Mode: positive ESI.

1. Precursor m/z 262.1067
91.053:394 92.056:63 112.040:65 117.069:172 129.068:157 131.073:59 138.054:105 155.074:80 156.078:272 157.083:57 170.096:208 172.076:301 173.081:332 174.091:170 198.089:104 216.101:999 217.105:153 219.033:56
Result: C14H16NO4+; most likely C14H15NO4 as [M+H]+. No structure assigned. RT 221 s.
Annotated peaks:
- m/z 91.053 C7H7+
- m/z 117.069 C9H9+
- m/z 129.068 C10H9+
- m/z 138.054 C7H8NO2+
- m/z 170.096 C12H12N+
- m/z 174.091 C11H12NO+
- m/z 198.089 C13H12NO+
- m/z 216.101 C13H14NO2+

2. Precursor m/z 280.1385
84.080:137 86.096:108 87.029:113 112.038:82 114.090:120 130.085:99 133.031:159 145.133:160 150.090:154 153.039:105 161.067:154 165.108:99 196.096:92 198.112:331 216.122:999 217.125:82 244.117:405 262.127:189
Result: C11H22NO7+; most likely C11H21NO7 as [M+H]+. No structure assigned. Likely class: Carboxylic acids and derivatives. RT 19 s.
Ranked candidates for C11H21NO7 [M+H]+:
- CC(C)C(NCC(=O)C(O)C(O)C(O)CO)C(=O)O 22%
- N-(1-Deoxy-1-fructosyl)valine, CC(C)C(NCC1(O)OC(CO)C(O)C1O)C(=O)O 20%
- N-(1-deoxy-fructopyranos-1-yl)-valine betaine, CC(C)C(NCC1(O)OCC(O)C(O)C1O)C(=O)O 19%
- CC(C)C(NC(C=O)C(O)C(O)C(O)CO)C(=O)O 8%
- not listed 31%
Annotated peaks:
- m/z 84.080 C5H10N+
- m/z 86.096 C5H12N+
- m/z 112.038 C5H6NO2+
- m/z 114.090 C6H12NO+
- m/z 130.085 C6H12NO2+
- m/z 150.090 C9H12NO+
- m/z 153.039 C4H9O6+
- m/z 196.096 C10H14NO3+
- m/z 198.112 C10H16NO3+
- m/z 216.122 C10H18NO4+
- m/z 244.117 C11H18NO5+
- m/z 262.127 C11H20NO6+

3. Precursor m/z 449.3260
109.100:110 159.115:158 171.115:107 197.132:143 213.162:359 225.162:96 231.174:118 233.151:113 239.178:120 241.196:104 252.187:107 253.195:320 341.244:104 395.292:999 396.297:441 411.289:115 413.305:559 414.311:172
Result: Ion formula C27H45O5+; adduct and structure open. Likely class: Steroids and steroid derivatives. RT 343 s.
Ranked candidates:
- CC(CCCC(C)C1C(O)CC2C3C(O)CC4CC(O)CCC4(C)C3CC(O)C21C)C(=O)O as [M+H-H2O]+ 18%
- C=CCC1C(O)C2C(CC(O)C3(C)C(C(C)CCC(=O)O)CCC23)C2(C)CCC(O)CC12 as [M+H]+ 4%
- not listed 78%
Annotated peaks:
- m/z 109.100 C8H13+
- m/z 159.115 C12H15+
- m/z 171.115 C13H15+
- m/z 197.132 C15H17+
- m/z 213.162 C16H21+
- m/z 225.162 C17H21+
- m/z 231.174 C16H23O+
- m/z 233.151 C15H21O2+
- m/z 239.178 C18H23+
- m/z 395.292 C27H39O2+
- m/z 413.305 C27H41O3+

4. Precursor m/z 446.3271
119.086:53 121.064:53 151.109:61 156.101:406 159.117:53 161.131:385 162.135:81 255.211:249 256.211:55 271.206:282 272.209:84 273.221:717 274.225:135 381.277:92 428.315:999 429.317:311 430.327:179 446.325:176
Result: Ion formula C27H44NO4+; adduct and structure open. Likely class: Steroids and steroid derivatives. RT 264 s.
Annotated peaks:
- m/z 119.086 C9H11+
- m/z 121.064 C8H9O+
- m/z 156.101 C8H14NO2+
- m/z 161.131 C12H17+
- m/z 273.221 C19H29O+
- m/z 381.277 C26H37O2+
- m/z 428.315 C27H42NO3+
- m/z 446.325 precursor

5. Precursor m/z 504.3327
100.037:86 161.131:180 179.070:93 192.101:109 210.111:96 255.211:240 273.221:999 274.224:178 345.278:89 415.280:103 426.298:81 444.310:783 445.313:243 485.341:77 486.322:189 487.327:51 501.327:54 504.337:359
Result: C29H46NO6+; most likely C29H45NO6 as [M+H]+. No structure assigned. Likely class: Steroids and steroid derivatives. RT 289 s.
Ranked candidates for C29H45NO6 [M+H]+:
- CC(=O)OC1CC(C(=O)O)CNC12OC1CC3C4CCC5CC(O)CCC5(C)C4CCC3(C)C1C2C (in silico) 11%
- not listed 89%
Annotated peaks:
- m/z 161.131 C12H17+
- m/z 179.070 C10H11O3+
- m/z 192.101 C11H14NO2+
- m/z 210.111 C11H16NO3+
- m/z 273.221 C19H29O+
- m/z 345.278 C23H37O2+
- m/z 415.280 C26H39O4+
- m/z 426.298 C27H40NO3+
- m/z 444.310 C27H42NO4+

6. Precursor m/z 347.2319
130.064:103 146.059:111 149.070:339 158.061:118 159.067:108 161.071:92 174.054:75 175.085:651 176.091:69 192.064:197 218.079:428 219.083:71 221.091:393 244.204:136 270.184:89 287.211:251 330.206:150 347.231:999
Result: C20H31N2O3+; most likely C20H30N2O3 as [M+H]+. No structure assigned. RT 313 s.
Annotated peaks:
- m/z 130.064 C9H8N+
- m/z 146.059 C9H8NO+
- m/z 149.070 C8H9N2O+
- m/z 159.067 C10H9NO+•
- m/z 161.071 C9H9N2O+
- m/z 174.054 C10H8NO2+
- m/z 175.085 C10H11N2O+
- m/z 192.064 C10H10NO3+
- m/z 218.079 C12H12NO3+
- m/z 221.091 C11H13N2O3+
- m/z 244.204 C17H26N+
- m/z 270.184 C18H24NO+
- m/z 287.211 C18H27N2O+
- m/z 330.206 C20H28NO3+
- m/z 347.231 precursor

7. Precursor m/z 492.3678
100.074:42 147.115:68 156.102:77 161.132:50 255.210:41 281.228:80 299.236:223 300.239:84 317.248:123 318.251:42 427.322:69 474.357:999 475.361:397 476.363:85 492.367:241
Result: Ion formula C29H50NO5+; adduct and structure open. RT 253 s.
Annotated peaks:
- m/z 147.115 C11H15+
- m/z 156.102 C8H14NO2+
- m/z 161.132 C12H17+
- m/z 255.210 C19H27+
- m/z 299.236 C21H31O+
- m/z 474.357 C29H48NO4+
- m/z 492.367 precursor

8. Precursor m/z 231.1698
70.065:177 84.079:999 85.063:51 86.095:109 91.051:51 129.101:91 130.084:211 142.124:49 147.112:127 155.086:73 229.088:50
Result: C11H23N2O3+; most likely C11H22N2O3 as [M+H]+. No structure assigned. Likely class: Carboxylic acids and derivatives. RT 36 s.
Ranked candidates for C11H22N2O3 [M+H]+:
- 6-amino-2-(3-methylbutanoylamino)hexanoic acid, CC(C)CC(=O)NC(CCCCN)C(=O)O 12%
- Lys-C5:0, CCCCC(=O)NC(CCCCN)C(=O)O (in silico) 5%
- not listed 83%
Annotated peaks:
- m/z 70.065 C4H8N+
- m/z 84.079 C5H10N+
- m/z 86.095 C5H12N+
- m/z 129.101 C6H13N2O+
- m/z 147.112 C6H15N2O2+

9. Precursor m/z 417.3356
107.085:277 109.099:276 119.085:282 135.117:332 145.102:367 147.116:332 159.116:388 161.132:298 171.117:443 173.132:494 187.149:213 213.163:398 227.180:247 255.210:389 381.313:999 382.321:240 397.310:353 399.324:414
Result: Ion formula C27H45O3+; adduct and structure open. Likely class: Steroids and steroid derivatives. Possibly formed in the source. RT 319 s.
Annotated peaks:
- m/z 107.085 C8H11+
- m/z 119.085 C9H11+
- m/z 135.117 C10H15+
- m/z 147.116 C11H15+
- m/z 159.116 C12H15+
- m/z 161.132 C12H17+
- m/z 173.132 C13H17+
- m/z 213.163 C16H21+
- m/z 255.210 C19H27+
- m/z 381.313 C27H41O+
- m/z 382.321 C27H42O+•
- m/z 399.324 C27H43O2+

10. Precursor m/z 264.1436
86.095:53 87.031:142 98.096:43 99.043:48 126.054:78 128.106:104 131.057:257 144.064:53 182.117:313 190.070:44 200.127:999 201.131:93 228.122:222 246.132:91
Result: C11H22NO6+; most likely C11H21NO6 as [M+H]+. No structure assigned. Likely class: Carboxylic acids and derivatives. RT 23 s.
Ranked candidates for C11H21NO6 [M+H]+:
- CC(C)CC(NCC(=O)C(O)C(O)CO)C(=O)O 19%
- CC(C)CC(NCC1(O)OCC(O)C1O)C(=O)O (in silico) 16%
- not listed 65%
Annotated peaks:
- m/z 86.095 C5H12N+
- m/z 98.096 C6H12N+
- m/z 99.043 C5H7O2+
- m/z 126.054 C6H8NO2+
- m/z 128.106 C7H14NO+
- m/z 144.064 C6H10NO3+
- m/z 182.117 C10H16NO2+
- m/z 190.070 C7H12NO5+
- m/z 200.127 C10H18NO3+
- m/z 228.122 C11H18NO4+
- m/z 246.132 C11H20NO5+

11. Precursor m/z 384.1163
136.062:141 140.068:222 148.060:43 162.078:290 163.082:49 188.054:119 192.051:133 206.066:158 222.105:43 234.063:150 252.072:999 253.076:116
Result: Level 2: S-N6-succinyladenosine | C14H17N5O8 | [M+H]+ | O=C(O)CC(Nc1ncnc2c1ncn2C1OC(CO)C(O)C1O)C(=O)O. Belongs to Purine nucleosides. RT 38 s.
Annotated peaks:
- m/z 162.078 C9H10N2O+•
- m/z 192.051 C7H6N5O2+
- m/z 234.063 C11H10N2O4+•

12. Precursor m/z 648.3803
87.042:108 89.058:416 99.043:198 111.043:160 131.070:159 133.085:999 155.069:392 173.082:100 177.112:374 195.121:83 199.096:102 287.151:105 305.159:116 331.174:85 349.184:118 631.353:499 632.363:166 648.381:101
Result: C28H58NO15+; most likely C28H54O15 as [M+NH4]+. No structure assigned. RT 200 s.
Ranked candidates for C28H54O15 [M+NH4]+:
- OCCOCCOCCOCCOCCOCCOC1COC2C(OCCOCCOCCOCCOCCO)COC12 (in silico) 8%
- O=C(O)CCCCC(=O)OCCOCCOCCOCCOCCOCCOCCOCCOCCOCCOCCO 5%
- not listed 87%
Annotated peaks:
- m/z 89.058 C4H9O2+
- m/z 99.043 C5H7O2+
- m/z 111.043 C6H7O2+
- m/z 131.070 C6H11O3+
- m/z 133.085 C6H13O3+
- m/z 155.069 C8H11O3+
- m/z 177.112 C8H17O4+
- m/z 195.121 C8H19O5+
- m/z 199.096 C10H15O4+
- m/z 287.151 C17H21NO3+•
- m/z 305.159 C14H25O7+
- m/z 331.174 C16H27O7+
- m/z 349.184 C16H29O8+
- m/z 631.353 C28H55O15+
- m/z 648.381 precursor

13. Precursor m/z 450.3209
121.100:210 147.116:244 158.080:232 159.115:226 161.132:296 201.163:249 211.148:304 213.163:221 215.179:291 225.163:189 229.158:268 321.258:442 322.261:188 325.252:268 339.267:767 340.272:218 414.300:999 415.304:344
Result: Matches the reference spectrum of glycodeoxycholic acid. Formula C26H43NO5, ion [M+H]+, structure CC(CCC(=O)NCC(=O)O)C1CCC2C3CCC4CC(O)CCC4(C)C3CC(O)C12C. Class: Steroids and steroid derivatives. RT 321 s.
Annotated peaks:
- m/z 121.100 C9H13+
- m/z 147.116 C11H15+
- m/z 158.080 C7H12NO3+ (*C(C)CCC(=O)NCC(=O)O)
- m/z 159.115 C12H15+
- m/z 161.132 C12H17+
- m/z 201.163 C15H21+
- m/z 211.148 C16H19+
- m/z 213.163 C16H21+
- m/z 215.179 C16H23+
- m/z 225.163 C17H21+
- m/z 229.158 C16H21O+
- m/z 339.267 C24H35O+
- m/z 414.300 C26H40NO3+

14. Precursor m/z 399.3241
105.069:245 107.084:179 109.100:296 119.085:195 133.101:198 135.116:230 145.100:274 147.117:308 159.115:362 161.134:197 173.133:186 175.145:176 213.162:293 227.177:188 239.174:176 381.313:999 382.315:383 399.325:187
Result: Ion formula C27H43O2+; adduct and structure open. Likely class: Steroids and steroid derivatives. RT 319 s.
Ranked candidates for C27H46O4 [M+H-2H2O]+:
- 3alpha,7alpha,12alpha-trihydroxy-5beta-cholestan-26-al, CC(C=O)CCCC(C)C1CCC2C3C(O)CC4CC(O)CCC4(C)C3CC(O)C12C 25%
- not listed 75%
Annotated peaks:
- m/z 105.069 C8H9+
- m/z 107.084 C8H11+
- m/z 109.100 C8H13+
- m/z 119.085 C9H11+
- m/z 133.101 C10H13+
- m/z 135.116 C10H15+
- m/z 145.100 C11H13+
- m/z 147.117 C11H15+
- m/z 159.115 C12H15+
- m/z 213.162 C16H21+
- m/z 227.177 C17H23+
- m/z 381.313 C27H41O+
- m/z 399.325 precursor

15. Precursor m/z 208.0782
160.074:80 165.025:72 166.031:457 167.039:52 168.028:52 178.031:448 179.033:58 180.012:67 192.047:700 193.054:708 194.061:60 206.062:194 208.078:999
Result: C11H14NOS+; most likely C11H13NOS as [M+H]+. No structure assigned. RT 292 s.
Annotated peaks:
- m/z 160.074 C10H10NO+
- m/z 166.031 C8H8NOS+
- m/z 178.031 C9H8NOS+
- m/z 192.047 C10H10NOS+
- m/z 193.054 C10H11NOS+•
- m/z 208.078 precursor

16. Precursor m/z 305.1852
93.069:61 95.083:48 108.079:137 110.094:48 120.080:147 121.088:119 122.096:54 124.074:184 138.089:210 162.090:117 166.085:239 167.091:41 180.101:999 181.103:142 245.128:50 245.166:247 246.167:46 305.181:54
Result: Ion formula C17H25N2O3+; adduct and structure open. RT 220 s.
Annotated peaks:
- m/z 93.069 C7H9+
- m/z 120.080 C8H10N+
- m/z 121.088 C8H11N+•
- m/z 122.096 C8H12N+
- m/z 124.074 C7H10NO+
- m/z 162.090 C10H12NO+
- m/z 166.085 C9H12NO2+
- m/z 180.101 C10H14NO2+
- m/z 245.128 C14H17N2O2+
- m/z 305.181 precursor

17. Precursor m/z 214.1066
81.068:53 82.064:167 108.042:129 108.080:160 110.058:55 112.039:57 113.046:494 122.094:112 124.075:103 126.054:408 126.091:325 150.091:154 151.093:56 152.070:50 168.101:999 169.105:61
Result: C10H16NO4+; most likely C10H15NO4 as [M+H]+. No structure assigned. Likely class: Carboxylic acids and derivatives. RT 171 s.
Ranked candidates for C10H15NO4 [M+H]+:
- kainic acid, C=C(C)C1CNC(C(=O)O)C1CC(=O)O 4%
- CC1(C)OC(=O)CC2C(C(=O)O)NCC21 4%
- CC(=O)C=CC(=O)NC(C(=O)O)C(C)C (in silico) 4%
- not listed 88%
Annotated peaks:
- m/z 82.064 C5H8N+
- m/z 108.080 C7H10N+
- m/z 112.039 C5H6NO2+
- m/z 124.075 C7H10NO+
- m/z 126.054 C6H8NO2+
- m/z 126.091 C7H12NO+
- m/z 150.091 C9H12NO+
- m/z 152.070 C8H10NO2+
- m/z 168.101 C9H14NO2+

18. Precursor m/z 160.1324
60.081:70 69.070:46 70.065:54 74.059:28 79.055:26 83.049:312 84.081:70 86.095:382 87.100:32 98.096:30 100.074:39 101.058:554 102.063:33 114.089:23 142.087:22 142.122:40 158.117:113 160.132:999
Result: Ion formula C8H18NO2+; adduct and structure open. RT 15 s.
Annotated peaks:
- m/z 60.081 C3H10N+
- m/z 69.070 C5H9+
- m/z 70.065 C4H8N+
- m/z 74.059 C3H8NO+
- m/z 79.055 C6H7+
- m/z 83.049 C5H7O+
- m/z 86.095 C5H12N+
- m/z 98.096 C6H12N+
- m/z 100.074 C5H10NO+
- m/z 101.058 C5H9O2+
- m/z 142.122 C8H16NO+
- m/z 160.132 precursor

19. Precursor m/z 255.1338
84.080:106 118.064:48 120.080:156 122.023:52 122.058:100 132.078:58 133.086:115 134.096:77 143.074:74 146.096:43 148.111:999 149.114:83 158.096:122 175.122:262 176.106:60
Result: C12H19N2O4+; most likely C12H18N2O4 as [M+H]+. No structure assigned. RT 42 s.
Ranked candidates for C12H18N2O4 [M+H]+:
- pyrraline, NC(CCCCn1c(C=O)ccc1CO)C(=O)O 30%
- not listed 70%
Annotated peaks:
- m/z 84.080 C5H10N+
- m/z 118.064 C8H8N+
- m/z 120.080 C8H10N+
- m/z 122.023 C6H4NO2+
- m/z 133.086 C6H13O3+
- m/z 134.096 C9H12N+
- m/z 146.096 C10H12N+
- m/z 148.111 C10H14N+
- m/z 175.122 C11H15N2+
- m/z 176.106 C11H14NO+

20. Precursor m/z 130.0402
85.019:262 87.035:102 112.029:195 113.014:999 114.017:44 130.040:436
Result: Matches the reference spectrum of 5-Fluorocytosine. Formula C4H4FN3O, ion [M+H]+, structure c1(F)cnc(=O)[nH]c1N. Belongs to Diazines. RT 33 s.
Annotated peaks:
- m/z 85.019 C3H2FN2+
- m/z 87.035 C3H4FN2+
- m/z 112.029 C4H3FN3+
- m/z 113.014 C4H2FN2O+
- m/z 130.040 precursor

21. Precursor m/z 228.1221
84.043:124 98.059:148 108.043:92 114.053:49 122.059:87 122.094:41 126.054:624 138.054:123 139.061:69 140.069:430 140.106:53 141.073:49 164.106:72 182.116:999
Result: C11H18NO4+; most likely C11H17NO4 as [M+H]+. No structure assigned. Likely class: Carboxylic acids and derivatives. RT 207 s.
Annotated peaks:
- m/z 84.043 C4H6NO+
- m/z 98.059 C5H8NO+
- m/z 108.043 C6H6NO+
- m/z 122.059 C7H8NO+
- m/z 126.054 C6H8NO2+
- m/z 138.054 C7H8NO2+
- m/z 140.069 C7H10NO2+
- m/z 140.106 C8H14NO+
- m/z 164.106 C10H14NO+
- m/z 182.116 C10H16NO2+

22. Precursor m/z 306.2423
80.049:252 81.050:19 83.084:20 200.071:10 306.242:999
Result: Ion formula C19H32NO2+; adduct and structure open. RT 276 s.
Annotated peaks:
- m/z 80.049 C5H6N+
- m/z 306.242 precursor

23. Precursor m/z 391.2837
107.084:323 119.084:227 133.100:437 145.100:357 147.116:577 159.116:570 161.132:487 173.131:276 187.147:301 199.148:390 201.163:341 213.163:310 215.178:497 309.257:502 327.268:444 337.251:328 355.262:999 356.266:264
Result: C24H39O4+; most likely C24H38O4 as [M+H]+. No structure assigned. Likely class: Steroids and steroid derivatives. RT 328 s.
Ranked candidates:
- CC(CCC(=O)O)C1CCC2C3CC(=O)C4CC(O)CCC4(C)C3CCC12C as [M+H]+ 16%
- 3beta,7beta-Dihydroxychol-5-en-24-oic Acid, CC(CCC(=O)O)C1CCC2C3C(O)C=C4CC(O)CCC4(C)C3CCC12C as [M+H]+ 6%
- Muricholic acid, CC(CCC(=O)O)C1CCC2C3C(O)C(O)C4CC(O)CCC4(C)C3CCC12C as [M+H-H2O]+ 4%
- 12alpha-hydroxy-3-oxo-5beta-cholan-24-oate, CC(CCC(=O)O)C1CCC2C3CCC4CC(=O)CCC4(C)C3CC(O)C12C as [M+H]+ 4%
- not listed 70%
Annotated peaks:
- m/z 107.084 C8H11+
- m/z 119.084 C9H11+
- m/z 133.100 C10H13+
- m/z 145.100 C11H13+
- m/z 147.116 C11H15+
- m/z 159.116 C12H15+
- m/z 161.132 C12H17+
- m/z 173.131 C13H17+
- m/z 187.147 C14H19+
- m/z 199.148 C15H19+
- m/z 201.163 C15H21+
- m/z 213.163 C16H21+
- m/z 215.178 C16H23+
- m/z 309.257 C23H33+
- m/z 327.268 C23H35O+
- m/z 337.251 C24H33O+
- m/z 355.262 C24H35O2+

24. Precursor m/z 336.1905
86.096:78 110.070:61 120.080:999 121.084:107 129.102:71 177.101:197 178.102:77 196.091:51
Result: C17H26N3O4+; most likely C17H25N3O4 as [M+H]+. No structure assigned. RT 194 s.
Ranked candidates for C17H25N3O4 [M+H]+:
- Gly-Phe-Leu, CC(C)CC(NC(=O)C(Cc1ccccc1)NC(=O)CN)C(=O)O 20%
- Gly-Phe-Ile, CCC(C)C(NC(=O)C(Cc1ccccc1)NC(=O)CN)C(=O)O 6%
- Phe-Gly-Leu, CC(C)CC(NC(=O)CNC(=O)C(N)Cc1ccccc1)C(=O)O 3%
- not listed 71%
Annotated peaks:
- m/z 86.096 C5H12N+
- m/z 110.070 C5H8N3+
- m/z 120.080 C8H10N+
- m/z 129.102 C6H13N2O+
- m/z 177.101 C10H13N2O+

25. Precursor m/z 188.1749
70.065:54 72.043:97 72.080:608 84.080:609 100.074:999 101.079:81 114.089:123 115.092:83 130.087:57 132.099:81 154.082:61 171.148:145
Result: Formula C9H21N3O, ion [M+H]+. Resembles N1-Acetylspermidine (CC(=O)NCCCNCCCCN) but not peak for peak; possibly an isomer. Class: Organic acids and derivatives > Carboximidic acids and derivatives. RT 14 s.
Annotated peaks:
- m/z 70.065 C4H8N+
- m/z 72.080 C4H10N+
- m/z 84.080 C5H10N+
- m/z 100.074 C5H10NO+
- m/z 171.148 C9H19N2O+

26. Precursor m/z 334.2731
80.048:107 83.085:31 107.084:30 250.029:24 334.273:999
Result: Ion formula C21H36NO2+; adduct and structure open. RT 311 s.
Ranked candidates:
- 2-(pyridin-1-ium-1-ylmethyl)pentadecanoic acid, CCCCCCCCCCCCCC(C[n+]1ccccc1)C(=O)O as [M]+ 7%
- 16-pyridin-1-ium-1-ylhexadecanoic acid, O=C(O)CCCCCCCCCCCCCCC[n+]1ccccc1 as [M]+ 6%
- 2-pyridin-1-ium-1-ylhexadecanoic acid, CCCCCCCCCCCCCCC(C(=O)[O-])[n+]1ccccc1 as [M+H]+ 4%
- 1-[6-(5-hexyloxolan-2-yl)oxyhexyl]pyridin-1-ium, CCCCCCC1CCC(OCCCCCC[n+]2ccccc2)O1 as [M]+ 3%
- not listed 80%
Annotated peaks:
- m/z 80.048 C5H6N+
- m/z 83.085 C6H11+
- m/z 107.084 C8H11+
- m/z 334.273 precursor

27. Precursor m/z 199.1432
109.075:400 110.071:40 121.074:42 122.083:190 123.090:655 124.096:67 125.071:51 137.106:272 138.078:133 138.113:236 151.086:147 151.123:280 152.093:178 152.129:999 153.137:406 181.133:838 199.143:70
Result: Ion formula C10H19N2O2+; adduct and structure open. Likely class: Azoles. RT 26 s.
Annotated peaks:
- m/z 109.075 C6H9N2+
- m/z 122.083 C7H10N2+•
- m/z 123.090 C7H11N2+
- m/z 137.106 C8H13N2+
- m/z 138.078 C7H10N2O+•
- m/z 151.086 C8H11N2O+
- m/z 151.123 C9H15N2+
- m/z 152.093 C8H12N2O+•
- m/z 153.137 C9H17N2+
- m/z 181.133 C10H17N2O+
- m/z 199.143 precursor

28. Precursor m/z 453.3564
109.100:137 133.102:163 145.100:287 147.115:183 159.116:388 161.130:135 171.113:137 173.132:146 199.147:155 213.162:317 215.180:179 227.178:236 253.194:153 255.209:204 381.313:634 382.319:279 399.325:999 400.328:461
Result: [M+H]+ of C27H48O5: 5beta-cholestane-3alpha,7alpha,12alpha,24,26-pentol, CC(CO)C(O)CCC(C)C1CCC2C3C(O)CC4CC(O)CCC4(C)C3CC(O)C12C, or an isomer much like it. Likely class: Steroids and steroid derivatives. RT 319 s.
Annotated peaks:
- m/z 109.100 C8H13+
- m/z 145.100 C11H13+
- m/z 147.115 C11H15+
- m/z 159.116 C12H15+
- m/z 173.132 C13H17+
- m/z 199.147 C15H19+
- m/z 213.162 C16H21+
- m/z 227.178 C17H23+
- m/z 381.313 C27H41O+
- m/z 399.325 C27H43O2+

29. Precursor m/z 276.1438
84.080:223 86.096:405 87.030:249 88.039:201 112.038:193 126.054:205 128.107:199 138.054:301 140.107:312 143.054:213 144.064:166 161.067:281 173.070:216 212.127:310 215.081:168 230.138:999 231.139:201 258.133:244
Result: Ion formula C12H22NO6+; adduct and structure open. Likely class: Carboxylic acids and derivatives. RT 23 s.
Annotated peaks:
- m/z 84.080 C5H10N+
- m/z 86.096 C5H12N+
- m/z 88.039 C3H6NO2+
- m/z 112.038 C5H6NO2+
- m/z 126.054 C6H8NO2+
- m/z 128.107 C7H14NO+
- m/z 138.054 C7H8NO2+
- m/z 140.107 C8H14NO+
- m/z 144.064 C6H10NO3+
- m/z 212.127 C11H18NO3+
- m/z 230.138 C11H20NO4+
- m/z 258.133 C12H20NO5+

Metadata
Source: Homo sapiens
Acquired on: maXis
Preparation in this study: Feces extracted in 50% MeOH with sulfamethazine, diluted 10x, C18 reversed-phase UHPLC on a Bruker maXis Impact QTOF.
Material: feces
Clinical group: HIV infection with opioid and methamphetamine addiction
Method: C18 RP-UHPLC, Bruker maXis Impact
Extract: 50% methanol
Treatment: no buffer
Title: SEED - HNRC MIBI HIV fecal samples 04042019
